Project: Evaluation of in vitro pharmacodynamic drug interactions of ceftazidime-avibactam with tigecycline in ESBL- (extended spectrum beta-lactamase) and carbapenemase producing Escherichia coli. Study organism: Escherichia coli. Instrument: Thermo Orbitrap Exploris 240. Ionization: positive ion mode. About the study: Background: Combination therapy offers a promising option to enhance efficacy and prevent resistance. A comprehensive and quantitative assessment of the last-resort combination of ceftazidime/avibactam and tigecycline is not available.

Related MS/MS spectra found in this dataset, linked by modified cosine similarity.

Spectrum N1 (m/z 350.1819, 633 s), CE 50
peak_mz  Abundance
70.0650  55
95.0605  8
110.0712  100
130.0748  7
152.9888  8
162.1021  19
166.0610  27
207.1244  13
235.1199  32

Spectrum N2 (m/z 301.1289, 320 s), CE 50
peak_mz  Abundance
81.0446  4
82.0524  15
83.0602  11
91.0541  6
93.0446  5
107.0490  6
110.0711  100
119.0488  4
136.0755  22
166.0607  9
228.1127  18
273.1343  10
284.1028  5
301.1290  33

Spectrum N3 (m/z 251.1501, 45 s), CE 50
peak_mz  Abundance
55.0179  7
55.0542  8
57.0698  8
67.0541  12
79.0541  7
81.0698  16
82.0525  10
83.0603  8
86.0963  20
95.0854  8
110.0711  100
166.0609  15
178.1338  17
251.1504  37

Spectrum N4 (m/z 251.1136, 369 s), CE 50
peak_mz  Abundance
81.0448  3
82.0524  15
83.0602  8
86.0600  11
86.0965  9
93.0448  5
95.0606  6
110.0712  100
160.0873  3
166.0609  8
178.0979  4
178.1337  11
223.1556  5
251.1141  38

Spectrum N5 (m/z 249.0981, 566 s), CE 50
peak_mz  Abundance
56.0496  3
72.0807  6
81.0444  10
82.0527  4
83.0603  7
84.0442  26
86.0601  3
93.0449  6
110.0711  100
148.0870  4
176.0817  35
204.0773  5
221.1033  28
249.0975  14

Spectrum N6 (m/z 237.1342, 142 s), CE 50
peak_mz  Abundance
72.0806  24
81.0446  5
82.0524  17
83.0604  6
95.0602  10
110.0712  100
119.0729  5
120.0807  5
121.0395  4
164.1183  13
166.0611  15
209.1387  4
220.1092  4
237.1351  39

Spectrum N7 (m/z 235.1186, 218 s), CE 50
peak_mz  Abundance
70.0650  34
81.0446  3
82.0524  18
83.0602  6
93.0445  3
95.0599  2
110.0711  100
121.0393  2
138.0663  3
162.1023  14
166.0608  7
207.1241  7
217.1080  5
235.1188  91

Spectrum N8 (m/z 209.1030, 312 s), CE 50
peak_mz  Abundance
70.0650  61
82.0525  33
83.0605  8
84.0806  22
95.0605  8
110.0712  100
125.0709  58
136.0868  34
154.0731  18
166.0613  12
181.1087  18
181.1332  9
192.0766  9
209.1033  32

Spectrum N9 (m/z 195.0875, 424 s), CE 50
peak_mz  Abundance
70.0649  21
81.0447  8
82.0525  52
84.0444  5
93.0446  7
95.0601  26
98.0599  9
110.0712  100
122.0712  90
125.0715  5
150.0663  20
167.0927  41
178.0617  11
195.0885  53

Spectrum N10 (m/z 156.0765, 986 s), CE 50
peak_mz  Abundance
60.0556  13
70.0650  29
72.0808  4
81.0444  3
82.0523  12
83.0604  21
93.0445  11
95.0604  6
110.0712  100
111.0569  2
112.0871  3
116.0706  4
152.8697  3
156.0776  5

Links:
N7 to N6: +2.0157, +H2
N7 to N2: +66.0103, +C4H2O
N7 to N5: +13.9795, +O -H2
N7 to N4: +15.9950, +O
N9 to N7: +40.0311, +C3H4
N10 to N7: +79.0420, +C5H5N
N8 to N7: +26.0155, +C2H2
N7 to N1: +115.0633, +C5H9NO2
N7 to N3: +16.0315, +CH4

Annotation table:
N7: Cyclo(his-pro), C11H14N4O2, [M+H]+, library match (level 2). SMILES O=C1NC(Cc2cnc[nH]2)C(=O)N2CCCC12
N6: Main product ions: 110.0712 C5H8N3+, 72.0806 C4H10N+. Level 3: related to the [M+H]+ ion of Cyclo(his-pro), O=C1NC(Cc2cnc[nH]2)C(=O)N2CCCC12, with +H2 (+2.0157 Da). Likely C11H16N4O2, observed as [M+H]+. Reads as two more hydrogens (a reduced form).
N2: Likely formula C15H16N4O3 ([M+H]+, ion C15H17N4O3+).
N5: Composition C11H13N4O3+; not identified further. Possibly formed in the source.
N4: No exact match. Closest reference: Cyclo(his-pro), O=C1NC(Cc2cnc[nH]2)C(=O)N2CCCC12 ([M+H]+ 235.1190), shifted by +15.9949 (+O). Ion C11H15N4O3+, neutral C11H14N4O3. Most simply an extra oxygen (hydroxylated or oxidized form), position undetermined. Treat the relationship as a lead only.
N9: Fragments: 167.0927 C7H11N4O+, 122.0712 C6H8N3+, 110.0712 C5H8N3+, 95.0601 C5H7N2+. Composition C8H11N4O2+; not identified further.
N10: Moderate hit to histidine, NC(Cc1cnc[nH]1)C(=O)O; C6H9N3O2 as [M+H]+. The formula is firmer than the structure.
N8: Peaks explained: 110.0712 C5H8N3+, 70.0650 C4H8N+. Composition C9H13N4O2+; not identified further. Class: Carboxylic acids and derivatives.
N1: Main product ions: 110.0712 C5H8N3+, 70.0650 C4H8N+. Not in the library, but it fragments like Pglu-his-pro (O=C1CCC(C(=O)NC(Cc2cnc[nH]2)C(=O)N2CCCC2C(=O)O)N1) offset by -13.9793 = +H2 -O. Ion C16H24N5O4+, neutral C16H23N5O4. Suggests a carbonyl reduced to CH2. Treat the relationship as a lead only.
N3: Composition C12H19N4O2+; not identified further.
